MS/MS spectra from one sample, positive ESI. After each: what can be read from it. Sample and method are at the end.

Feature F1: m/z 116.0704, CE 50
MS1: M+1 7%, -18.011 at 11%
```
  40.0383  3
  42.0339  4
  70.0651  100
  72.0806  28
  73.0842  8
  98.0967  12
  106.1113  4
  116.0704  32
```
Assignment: Proline, O=C(O)C1CCCN1; C5H9NO2, [M+H]+. No standard was run. Estimated probability 0.94. tR 607 s.
Structure candidates for C5H9NO2 [M+H]+, most likely first: 0.94 Proline, O=C(O)C1CCCN1; 0.06 something else
Peaks: 116.0704 = C5H10NO2+ (precursor); 72.0806 = C4H10N+ (loss of CO2); 70.0651 = C4H8N+ pyrrolinium (proline/pyrrolidine immonium)

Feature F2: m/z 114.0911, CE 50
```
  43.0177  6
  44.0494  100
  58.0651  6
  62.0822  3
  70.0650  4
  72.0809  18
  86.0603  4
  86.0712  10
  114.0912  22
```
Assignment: Composition C6H12NO+; not identified further. Estimated probability 0.97. tR 609 s.
Peaks: 114.0912 = C6H12NO+ (precursor); 72.0809 = C4H10N+ (loss of C2H2O); 58.0651 = C3H8N+ (loss of C3H4O); 44.0494 = C2H6N+ (loss of C4H6O); 43.0177 = C2H3O+ (loss of C4H9N)

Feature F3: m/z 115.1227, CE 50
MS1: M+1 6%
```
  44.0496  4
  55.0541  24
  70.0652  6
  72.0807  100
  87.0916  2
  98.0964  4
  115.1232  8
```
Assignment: C6H15N2+; most likely C6H14N2 as [M+H]+. No structure assigned. Estimated probability 0.74. tR 608 s.
Structure candidates for C6H14N2 [M+H]+, most likely first: 0.05 2,4,5-trimethylimidazolidine, CC1NC(C)C(C)N1; 0.04 2-methyl-1,3-diazepane, CC1NCCCCN1; 0.04 N'-ethenylbutane-1,4-diamine, C=CNCCCCN; 0.03 2-(aziridin-1-yl)-2-methylpropan-1-amine, CC(C)(CN)N1CC1; 0.84 something else
Peaks: 115.1232 = C6H15N2+ (precursor); 98.0964 = C6H12N+ (loss of NH3); 72.0807 = C4H10N+ (loss of C2H5N); 70.0652 = C4H8N+ (loss of C2H7N); 55.0541 = C4H7+ (loss of C2H8N2)

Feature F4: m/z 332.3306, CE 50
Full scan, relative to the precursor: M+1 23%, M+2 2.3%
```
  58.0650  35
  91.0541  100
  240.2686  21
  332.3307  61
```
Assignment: Composition C23H42N+; not identified further. Estimated probability 1.00. tR 611 s.
Peaks: 332.3307 = C23H42N+ (precursor); 240.2686 = C16H34N+ (loss of C7H8); 91.0541 = C7H7+; 58.0650 = C3H8N+

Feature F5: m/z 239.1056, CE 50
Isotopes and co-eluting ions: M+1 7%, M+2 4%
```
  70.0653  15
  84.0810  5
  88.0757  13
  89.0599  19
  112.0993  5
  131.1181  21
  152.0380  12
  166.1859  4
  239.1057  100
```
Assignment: C8H18N2O4S, [M+H]+: 4-(2-Hydroxyethyl)-1-piperazineethanesulfonic acid or an isomer (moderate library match). O=S(=O)([O-])CCN1CC[NH+](CCO)CC1. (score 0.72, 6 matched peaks). tR 612 s.
Peaks: 239.1057 = C8H19N2O4S+ (precursor); 152.0380 = C4H10NO3S+ (loss of C4H9NO); 131.1181 = C6H15N2O+ (loss of C2H4O3S); 88.0757 = C4H10NO+ (loss of C4H9NO3S); 84.0810 = C5H10N+ (loss of C3H9NO4S); 70.0653 = C4H8N+ (loss of C4H11NO4S)

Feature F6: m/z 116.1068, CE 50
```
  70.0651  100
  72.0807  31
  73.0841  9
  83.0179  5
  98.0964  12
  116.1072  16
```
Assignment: Composition C6H14NO+; not identified further. Estimated probability 1.00. tR 608 s.
Peaks: 116.1072 = C6H14NO+ (precursor); 98.0964 = C6H12N+ (loss of H2O); 72.0807 = C4H10N+ (loss of C2H4O); 70.0651 = C4H8N+ (loss of C2H6O)

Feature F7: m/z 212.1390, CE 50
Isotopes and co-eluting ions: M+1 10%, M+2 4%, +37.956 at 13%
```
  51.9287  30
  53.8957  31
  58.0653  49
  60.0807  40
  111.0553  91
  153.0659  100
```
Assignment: Composition C10H18N3O2+; not identified further. Estimated probability 1.00. tR 611 s.
Peaks: 153.0659 = C7H9N2O2+ (loss of C3H9N); 111.0553 = C5H7N2O+ (loss of C5H11NO); 60.0807 = C3H10N+ (loss of C7H8N2O2); 58.0653 = C3H8N+ (loss of C7H10N2O2)

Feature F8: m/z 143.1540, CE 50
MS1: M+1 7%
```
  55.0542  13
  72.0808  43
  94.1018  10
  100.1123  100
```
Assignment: Composition C8H19N2+; not identified further. Estimated probability 1.00. tR 610 s.
Peaks: 100.1123 = C6H14N+ (loss of C2H5N); 72.0808 = C4H10N+ (loss of C4H9N); 55.0542 = C4H7+ (loss of C4H12N2)

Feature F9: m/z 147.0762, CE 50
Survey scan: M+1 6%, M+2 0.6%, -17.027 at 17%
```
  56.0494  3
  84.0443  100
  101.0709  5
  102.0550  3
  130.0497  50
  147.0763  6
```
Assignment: Level 2: Glutamine | C5H10N2O3 | [M+H]+ | N=C(O)CCC(N)C(=O)O. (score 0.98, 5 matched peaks). tR 608 s.
Peaks: 147.0763 = C5H11N2O3+ (precursor); 130.0497 = C5H8NO3+ (loss of NH3); 102.0550 = C4H8NO2+ (loss of CH3NO); 101.0709 = C4H9N2O+ (loss of CH2O2); 84.0443 = C4H6NO+ (loss of CH5NO2); 56.0494 = C3H6N+ (loss of C2H5NO3)

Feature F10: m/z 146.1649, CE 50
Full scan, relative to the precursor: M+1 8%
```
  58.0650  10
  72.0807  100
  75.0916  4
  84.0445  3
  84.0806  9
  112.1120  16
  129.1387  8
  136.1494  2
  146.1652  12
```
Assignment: C7H19N3, seen as [M+H]+. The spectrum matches spermidine, NCCCCNCCCN (MSI level 2). Regioisomers cannot be ruled out by MS2. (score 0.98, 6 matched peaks). tR 609 s.
Peaks: 146.1652 = C7H20N3+ (precursor); 129.1387 = C7H17N2+ (loss of NH3); 75.0916 = C3H11N2+ (loss of C4H9N); 72.0807 = C4H10N+ from *CCCCN; 58.0650 = C3H8N+ (loss of C4H12N2)

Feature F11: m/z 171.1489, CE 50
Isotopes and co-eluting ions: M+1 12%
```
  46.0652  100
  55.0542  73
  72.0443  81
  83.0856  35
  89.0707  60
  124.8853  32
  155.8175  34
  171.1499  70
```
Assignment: 3-Cyclohexyl-1,1-dimethylurea, CN(C)C(=O)NC1CCCCC1; C9H18N2O, [M+H]+. No standard was run. Estimated probability 0.91. tR 608 s.
Structure candidates for C9H18N2O [M+H]+, most likely first: 0.91 3-Cyclohexyl-1,1-dimethylurea, CN(C)C(=O)NC1CCCCC1; 0.09 something else
Peaks: 171.1499 = C9H19N2O+ (precursor); 89.0707 = C3H9N2O+ (loss of C6H10); 83.0856 = C6H11+ from *C1CCCCC1; 72.0443 = C3H6NO+ (loss of C6H13N); 55.0542 = C4H7+ (loss of C5H12N2O); 46.0652 = C2H8N+ (loss of C7H11NO)

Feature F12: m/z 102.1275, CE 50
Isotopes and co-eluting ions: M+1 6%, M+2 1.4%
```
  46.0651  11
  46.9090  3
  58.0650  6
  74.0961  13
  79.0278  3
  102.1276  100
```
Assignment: Composition C6H16N+; not identified further. Estimated probability 1.00. tR 608 s.
Peaks: 102.1276 = C6H16N+ (precursor); 74.0961 = C4H12N+ (loss of C2H4); 58.0650 = C3H8N+ (loss of C3H8); 46.0651 = C2H8N+ (loss of C4H8)

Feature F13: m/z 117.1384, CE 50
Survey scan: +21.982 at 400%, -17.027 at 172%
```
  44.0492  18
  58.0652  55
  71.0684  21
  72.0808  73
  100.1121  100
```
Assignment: C6H17N2+; most likely C6H16N2 as [M+H]+. No structure assigned. Estimated probability 0.96. tR 611 s.
Peaks: 100.1121 = C6H14N+ (loss of NH3); 72.0808 = C4H10N+ (loss of C2H7N); 58.0652 = C3H8N+ (loss of C3H9N); 44.0492 = C2H6N+ (loss of C4H11N)

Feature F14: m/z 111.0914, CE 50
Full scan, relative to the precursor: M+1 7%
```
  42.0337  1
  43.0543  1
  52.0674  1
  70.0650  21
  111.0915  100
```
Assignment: Composition C6H11N2+; not identified further. Estimated probability 0.99. tR 612 s.
Peaks: 111.0915 = C6H11N2+ (precursor); 70.0650 = C4H8N+ (loss of C2H3N); 42.0337 = C2H4N+ (loss of C4H7N)

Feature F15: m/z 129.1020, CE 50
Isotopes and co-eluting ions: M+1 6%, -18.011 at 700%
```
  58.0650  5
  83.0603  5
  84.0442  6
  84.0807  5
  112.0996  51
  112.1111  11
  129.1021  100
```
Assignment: Composition C6H13N2O+; not identified further. Estimated probability 1.00. tR 607 s.
Peaks: 129.1021 = C6H13N2O+ (precursor); 84.0807 = C5H10N+ (loss of CH3NO); 84.0442 = C4H6NO+ (loss of C2H7N); 83.0603 = C4H7N2+ (loss of C2H6O); 58.0650 = C3H8N+ (loss of C3H5NO)

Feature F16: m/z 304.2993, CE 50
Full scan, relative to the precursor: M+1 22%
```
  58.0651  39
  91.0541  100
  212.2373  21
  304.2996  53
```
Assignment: Benzododecinium, CCCCCCCCCCCC[N+](C)(C)Cc1ccccc1 or a close isomer (C21H38N, [M]+). Class: Benzene and substituted derivatives. Estimated probability 0.97. tR 609 s.
Structure candidates for C21H38N [M]+, most likely first: 0.97 Benzododecinium, CCCCCCCCCCCC[N+](C)(C)Cc1ccccc1; 0.03 something else
Peaks: 304.2996 = C21H38N+ (precursor); 212.2373 = C14H30N+ (loss of C7H8); 91.0541 = C7H7+; 58.0651 = C3H8N+

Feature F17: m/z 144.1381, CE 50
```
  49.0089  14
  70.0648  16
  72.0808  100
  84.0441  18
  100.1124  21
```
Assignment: C8H18NO+; most likely C8H17NO as [M+H]+. No structure assigned. Estimated probability 0.91. tR 609 s.
Structure candidates for C8H19NO2 [M+H-H2O]+, most likely first: 0.14 2-[2-(diethylamino)ethoxy]ethanol, CCN(CC)CCOCCO; 0.86 something else
Peaks: 100.1124 = C6H14N+ (loss of C2H4O); 72.0808 = C4H10N+ (loss of C4H8O); 70.0648 = C4H8N+ (loss of C4H10O)

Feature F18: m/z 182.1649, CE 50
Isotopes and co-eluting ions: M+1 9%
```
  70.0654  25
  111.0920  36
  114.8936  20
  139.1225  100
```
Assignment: Composition C10H20N3+; not identified further. Estimated probability 1.00. tR 607 s.
Peaks: 139.1225 = C8H15N2+ (loss of C2H5N); 111.0920 = C6H11N2+ (loss of C4H9N); 70.0654 = C4H8N+ (loss of C6H12N2)

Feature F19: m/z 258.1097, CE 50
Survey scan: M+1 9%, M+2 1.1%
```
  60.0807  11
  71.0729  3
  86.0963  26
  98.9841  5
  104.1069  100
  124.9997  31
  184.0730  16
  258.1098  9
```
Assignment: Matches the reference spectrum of Glycero-3-phosphocholine. Formula C8H20NO6P, ion [M+H]+, structure C[N+](C)(C)CCOP(=O)([O-])OCC(O)CO. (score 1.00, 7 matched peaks). tR 612 s.
Peaks: 258.1098 = C8H21NO6P+ (precursor); 184.0730 = C5H15NO4P+ (loss of C3H6O2); 124.9997 = C2H6O4P+ (loss of C6H15NO2); 104.1069 = C5H14NO+ (loss of C3H7O5P); 98.9841 = H4O4P+ (loss of C8H17NO2); 86.0963 = C5H12N+ (loss of C3H9O6P); 60.0807 = C3H10N+ (loss of C5H11O6P)

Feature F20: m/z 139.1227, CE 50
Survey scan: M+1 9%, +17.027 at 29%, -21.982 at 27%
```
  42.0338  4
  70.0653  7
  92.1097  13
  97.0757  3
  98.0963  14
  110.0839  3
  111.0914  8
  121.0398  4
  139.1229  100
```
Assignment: Composition C8H15N2+; not identified further. Estimated probability 1.00. tR 607 s.
Peaks: 139.1229 = C8H15N2+ (precursor); 111.0914 = C6H11N2+ (loss of C2H4); 98.0963 = C6H12N+ (loss of C2H3N); 97.0757 = C5H9N2+ (loss of C3H6); 70.0653 = C4H8N+ (loss of C4H7N); 42.0338 = C2H4N+ (loss of C6H11N)

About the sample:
MS platform: Thermo Orbitrap Exploris 240
Sample: run type: pooled QC; material: Red blood cells; chromatography: HILIC; Atlantis Premier BEH Z-HILIC (100 x 2.1mm, 1.7um)
Dataset: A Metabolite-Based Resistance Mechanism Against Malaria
